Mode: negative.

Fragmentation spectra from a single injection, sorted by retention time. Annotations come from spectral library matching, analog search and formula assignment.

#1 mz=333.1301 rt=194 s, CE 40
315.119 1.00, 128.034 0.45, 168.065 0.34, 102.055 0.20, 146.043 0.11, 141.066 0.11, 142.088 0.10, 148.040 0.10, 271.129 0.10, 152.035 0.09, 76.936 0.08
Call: The ion is C13H21N2O8-. Class: Carboxylic acids and derivatives. Another ion of the same compound would help confirm this. Estimated probability 0.92.
Peak formulas, by exact mass: 102.055 C4H8NO2- | 128.034 C5H6NO3- | 141.066 C6H9N2O2- | 148.040 C8H6NO2- | 152.035 C7H6NO3- | 168.065 C8H10NO3- | 271.129 C12H19N2O5- (CH2O3 lost) | 315.119 C13H19N2O7- (H2O lost)

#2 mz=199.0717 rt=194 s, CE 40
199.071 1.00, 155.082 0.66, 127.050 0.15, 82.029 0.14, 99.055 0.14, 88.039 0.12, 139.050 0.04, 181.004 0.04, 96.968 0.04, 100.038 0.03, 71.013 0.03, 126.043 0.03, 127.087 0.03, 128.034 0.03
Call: The ion is C8H11N2O4-. Class: Carboxylic acids and derivatives. Estimated probability 1.00.
Peak formulas, by exact mass: 71.013 C3H3O2- | 82.029 C4H4NO- | 88.039 C3H6NO2- | 99.055 C4H7N2O- | 100.038 C4H6NO2- (C4H5NO2 lost) | 127.050 C5H7N2O2- (C3H4O2 lost) | 139.050 C6H7N2O2- (C2H4O2 lost) | 155.082 C7H11N2O2- (CO2 lost) | 199.071 C8H11N2O4- precursor

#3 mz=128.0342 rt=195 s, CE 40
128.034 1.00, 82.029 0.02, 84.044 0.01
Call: The ion is C5H6NO3-. Class: Carboxylic acids and derivatives. Possibly formed in the source. Estimated probability 1.00.
Peak formulas, by exact mass: 82.029 C4H4NO- (CH2O2 lost) | 84.044 C4H6NO- (CO2 lost) | 128.034 C5H6NO3- precursor

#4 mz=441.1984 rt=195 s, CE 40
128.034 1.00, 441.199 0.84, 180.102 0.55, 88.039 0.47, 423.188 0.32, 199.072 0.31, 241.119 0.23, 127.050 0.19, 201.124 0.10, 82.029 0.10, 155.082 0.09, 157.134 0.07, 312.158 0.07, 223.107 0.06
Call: The ion is C19H29N4O8-. Class: Polypeptides. Estimated probability 0.94.
Peak formulas, by exact mass: 82.029 C4H4NO- | 88.039 C3H6NO2- | 127.050 C5H7N2O2- | 128.034 C5H6NO3- | 155.082 C7H11N2O2- | 157.134 C8H17N2O- | 180.102 C10H14NO2- | 199.072 C8H11N2O4- | 201.124 C9H17N2O3- | 223.107 C11H15N2O3- | 241.119 C11H17N2O4- | 423.188 C19H27N4O7- (H2O lost) | 441.199 C19H29N4O8- precursor

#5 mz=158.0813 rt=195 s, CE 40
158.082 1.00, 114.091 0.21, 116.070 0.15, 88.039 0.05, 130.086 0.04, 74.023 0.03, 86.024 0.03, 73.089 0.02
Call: The ion is C7H12NO3-. Class: Carboxylic acids and derivatives. Estimated probability 1.00.
Peak formulas, by exact mass: 74.023 C2H4NO2- (C5H8O lost) | 86.024 C3H4NO2- (C4H8O lost) | 88.039 C3H6NO2- (C4H6O lost) | 114.091 C6H12NO- (CO2 lost) | 116.070 C5H10NO2- (C2H2O lost) | 130.086 C6H12NO2- (CO lost) | 158.082 C7H12NO3- precursor

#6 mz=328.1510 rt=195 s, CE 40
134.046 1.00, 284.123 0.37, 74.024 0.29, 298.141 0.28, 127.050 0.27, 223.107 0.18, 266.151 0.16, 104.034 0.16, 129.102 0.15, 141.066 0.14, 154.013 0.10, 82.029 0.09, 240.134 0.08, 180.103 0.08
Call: The ion is C14H22N3O6-. Another ion of the same compound would help confirm this. Estimated probability 0.95.
Peak formulas, by exact mass: 74.024 C2H4NO2- | 82.029 C4H4NO- | 104.034 C3H6NO3- | 127.050 C5H7N2O2- | 129.102 C6H13N2O- | 134.046 C4H8NO4- | 141.066 C6H9N2O2- | 154.013 C6H4NO4- | 180.103 C10H14NO2- | 223.107 C11H15N2O3- | 240.134 C11H18N3O3- (C3H4O3 lost) | 284.123 C12H18N3O5- (C2H4O lost) | 298.141 C13H20N3O5- (CH2O lost)

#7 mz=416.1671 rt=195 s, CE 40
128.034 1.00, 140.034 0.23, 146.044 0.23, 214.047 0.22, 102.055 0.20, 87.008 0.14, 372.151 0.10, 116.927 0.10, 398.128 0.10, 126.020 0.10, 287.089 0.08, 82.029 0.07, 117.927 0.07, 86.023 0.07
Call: The ion is C17H26N3O9-. Another ion of the same compound would help confirm this. Estimated probability 0.94.
Peak formulas, by exact mass: 82.029 C4H4NO- | 86.023 C3H4NO2- | 87.008 C3H3O3- | 102.055 C4H8NO2- | 126.020 C5H4NO3- | 128.034 C5H6NO3- | 140.034 C6H6NO3- | 146.044 C5H8NO4- | 214.047 C12H8NO3- | 287.089 C16H15O5-

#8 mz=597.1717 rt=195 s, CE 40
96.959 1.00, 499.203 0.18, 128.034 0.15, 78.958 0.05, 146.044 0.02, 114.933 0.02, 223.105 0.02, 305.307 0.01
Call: Unassigned.

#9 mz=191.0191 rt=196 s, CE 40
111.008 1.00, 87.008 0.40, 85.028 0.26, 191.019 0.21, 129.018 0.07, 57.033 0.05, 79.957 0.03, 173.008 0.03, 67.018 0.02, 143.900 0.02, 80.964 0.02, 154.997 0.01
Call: Level 2: Citric acid | C6H8O7 | [M-H]- | O=C(O)CC(O)(CC(=O)O)C(=O)O. (Organic acids and derivatives > Carboxylic acids and derivatives).
Peak formulas, by exact mass: 57.033 C3H5O- | 85.028 C4H5O2- | 87.008 C3H3O3- | 111.008 C5H3O3- (CH4O4 lost) | 129.018 C5H5O4- (CH2O3 lost) | 173.008 C6H5O6- (H2O lost) | 191.019 C6H7O7- precursor

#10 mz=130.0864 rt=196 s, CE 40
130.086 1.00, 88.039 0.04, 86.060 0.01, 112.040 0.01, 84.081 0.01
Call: The ion is C6H12NO2-. Class: Carboxylic acids and derivatives. Possibly formed in the source. Estimated probability 1.00.
Peak formulas, by exact mass: 84.081 C5H10N- (CH2O2 lost) | 86.060 C4H8NO- (C2H4O lost) | 88.039 C3H6NO2- (C3H6 lost) | 130.086 C6H12NO2- precursor

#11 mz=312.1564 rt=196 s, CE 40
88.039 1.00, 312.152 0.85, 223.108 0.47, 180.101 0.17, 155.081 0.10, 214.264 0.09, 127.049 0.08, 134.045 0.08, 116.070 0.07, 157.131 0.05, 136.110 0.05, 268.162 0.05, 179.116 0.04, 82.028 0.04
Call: The ion is C14H22N3O5-. Estimated probability 0.99.
Peak formulas, by exact mass: 82.028 C4H4NO- | 88.039 C3H6NO2- | 116.070 C5H10NO2- | 127.049 C5H7N2O2- | 134.045 C4H8NO4- | 155.081 C7H11N2O2- | 179.116 C10H15N2O- | 180.101 C10H14NO2- | 223.108 C11H15N2O3- (C3H7NO2 lost) | 312.152 C14H22N3O5- precursor

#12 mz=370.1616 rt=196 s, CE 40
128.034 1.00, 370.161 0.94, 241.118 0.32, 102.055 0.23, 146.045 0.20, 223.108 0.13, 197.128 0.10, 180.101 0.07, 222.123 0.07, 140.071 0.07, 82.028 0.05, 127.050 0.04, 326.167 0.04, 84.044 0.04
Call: The ion is C16H24N3O7-. Class: Polypeptides. Estimated probability 1.00.
Peak formulas, by exact mass: 82.028 C4H4NO- | 102.055 C4H8NO2- | 127.050 C5H7N2O2- | 128.034 C5H6NO3- | 140.071 C7H10NO2- | 146.045 C5H8NO4- | 180.101 C10H14NO2- | 197.128 C10H17N2O2- | 222.123 C11H16N3O2- | 223.108 C11H15N2O3- | 241.118 C11H17N2O4- | 370.161 C16H24N3O7- precursor

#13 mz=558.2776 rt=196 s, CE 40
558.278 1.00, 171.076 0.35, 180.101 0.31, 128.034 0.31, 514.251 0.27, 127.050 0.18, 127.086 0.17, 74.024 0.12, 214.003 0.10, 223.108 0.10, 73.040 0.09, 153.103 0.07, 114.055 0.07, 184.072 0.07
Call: The ion is C24H40N5O10-. Class: Polypeptides. Estimated probability 0.93.
Peak formulas, by exact mass: 73.040 C2H5N2O- | 74.024 C2H4NO2- | 114.055 C5H8NO2- | 127.050 C5H7N2O2- | 127.086 C6H11N2O- | 128.034 C5H6NO3- | 153.103 C8H13N2O- | 171.076 C7H11N2O3- | 180.101 C10H14NO2- | 184.072 C7H10N3O3- | 223.108 C11H15N2O3- | 514.251 C22H36N5O9- (C2H4O lost) | 558.278 C24H40N5O10- precursor

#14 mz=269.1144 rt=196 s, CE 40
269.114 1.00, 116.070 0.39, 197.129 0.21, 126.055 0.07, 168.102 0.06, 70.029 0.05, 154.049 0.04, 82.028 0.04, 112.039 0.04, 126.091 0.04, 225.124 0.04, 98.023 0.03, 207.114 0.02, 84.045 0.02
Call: The ion is C12H17N2O5-. Class: Carboxylic acids and derivatives. Estimated probability 0.96.
Peak formulas, by exact mass: 70.029 C3H4NO- | 82.028 C4H4NO- | 84.045 C4H6NO- | 98.023 C4H4NO2- | 112.039 C5H6NO2- | 116.070 C5H10NO2- | 126.055 C6H8NO2- | 126.091 C7H12NO- | 154.049 C7H8NO3- | 168.102 C9H14NO2- | 197.129 C10H17N2O2- (C2O3 lost) | 225.124 C11H17N2O3- (CO2 lost) | 269.114 C12H17N2O5- precursor

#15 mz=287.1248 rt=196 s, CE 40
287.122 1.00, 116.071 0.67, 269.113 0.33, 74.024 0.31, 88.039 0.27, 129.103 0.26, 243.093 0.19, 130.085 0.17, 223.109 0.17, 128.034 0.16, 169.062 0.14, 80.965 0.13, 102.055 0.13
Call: The ion is C12H19N2O6-. Class: Carboxylic acids and derivatives. Estimated probability 0.95.
Peak formulas, by exact mass: 74.024 C2H4NO2- | 88.039 C3H6NO2- | 102.055 C4H8NO2- | 116.071 C5H10NO2- | 128.034 C5H6NO3- | 129.103 C6H13N2O- | 130.085 C6H12NO2- | 269.113 C12H17N2O5- (H2O lost) | 287.122 C12H19N2O6- precursor

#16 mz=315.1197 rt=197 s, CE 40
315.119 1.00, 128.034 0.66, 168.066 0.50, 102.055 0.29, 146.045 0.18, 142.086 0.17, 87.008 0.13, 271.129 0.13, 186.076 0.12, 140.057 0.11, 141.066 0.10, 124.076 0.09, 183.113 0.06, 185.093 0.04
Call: The ion is C13H19N2O7-. Class: Carboxylic acids and derivatives. Estimated probability 1.00.
Peak formulas, by exact mass: 87.008 C3H3O3- | 102.055 C4H8NO2- | 124.076 C7H10NO- | 128.034 C5H6NO3- | 141.066 C6H9N2O2- | 142.086 C7H12NO2- | 146.045 C5H8NO4- | 168.066 C8H10NO3- | 183.113 C9H15N2O2- | 185.093 C8H13N2O3- | 186.076 C8H12NO4- | 271.129 C12H19N2O5- (CO2 lost) | 315.119 C13H19N2O7- precursor

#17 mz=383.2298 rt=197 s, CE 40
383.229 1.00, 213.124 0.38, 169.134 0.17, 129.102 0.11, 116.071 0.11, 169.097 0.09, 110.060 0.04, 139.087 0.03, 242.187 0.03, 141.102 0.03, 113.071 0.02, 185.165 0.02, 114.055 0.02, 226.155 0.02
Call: The ion is C18H31N4O5-. Class: Polypeptides. Estimated probability 0.99.
Peak formulas, by exact mass: 110.060 C6H8NO- | 113.071 C5H9N2O- | 114.055 C5H8NO2- | 116.071 C5H10NO2- | 129.102 C6H13N2O- | 139.087 C7H11N2O- | 141.102 C7H13N2O- | 169.097 C8H13N2O2- | 169.134 C9H17N2O- | 185.165 C10H21N2O- | 213.124 C10H17N2O3- | 226.155 C11H20N3O2- | 242.187 C17H24N- | 383.229 C18H31N4O5- precursor

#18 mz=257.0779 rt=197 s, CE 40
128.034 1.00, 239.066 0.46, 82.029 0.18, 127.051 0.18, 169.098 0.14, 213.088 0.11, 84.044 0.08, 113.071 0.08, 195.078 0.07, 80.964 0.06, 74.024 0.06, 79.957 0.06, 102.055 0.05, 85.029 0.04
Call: The ion is C10H13N2O6-. Class: Carboxylic acids and derivatives. Estimated probability 1.00.
Peak formulas, by exact mass: 74.024 C2H4NO2- | 82.029 C4H4NO- | 84.044 C4H6NO- | 85.029 C4H5O2- | 102.055 C4H8NO2- | 113.071 C5H9N2O- | 127.051 C5H7N2O2- | 128.034 C5H6NO3- | 213.088 C9H13N2O4- (CO2 lost) | 239.066 C10H11N2O5- (H2O lost)

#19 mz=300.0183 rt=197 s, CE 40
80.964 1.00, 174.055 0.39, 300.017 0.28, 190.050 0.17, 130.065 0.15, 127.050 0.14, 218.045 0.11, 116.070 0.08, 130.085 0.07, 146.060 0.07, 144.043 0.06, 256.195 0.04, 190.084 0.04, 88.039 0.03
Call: Ion C11H10NO7S-, likely [M-H]- of C11H11NO7S; structure open. Estimated probability 0.92.
Peak formulas, by exact mass: 80.964 HO3S- | 130.065 C9H8N- | 144.043 C9H6NO- | 146.060 C9H8NO- | 174.055 C10H8NO2- | 190.050 C10H8NO3- | 218.045 C11H8NO4- (H2O3S lost) | 300.017 C11H10NO7S- precursor

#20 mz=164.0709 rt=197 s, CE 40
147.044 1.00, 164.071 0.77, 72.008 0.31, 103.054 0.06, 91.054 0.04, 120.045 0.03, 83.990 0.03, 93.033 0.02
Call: The ion is C9H10NO2-. Class: Carboxylic acids and derivatives. Possibly formed in the source. Estimated probability 1.00.
Peak formulas, by exact mass: 72.008 C2H2NO2- (C7H8 lost) | 91.054 C7H7- (C2H3NO2 lost) | 103.054 C8H7- (CH3NO2 lost) | 147.044 C9H7O2- (NH3 lost) | 164.071 C9H10NO2- precursor
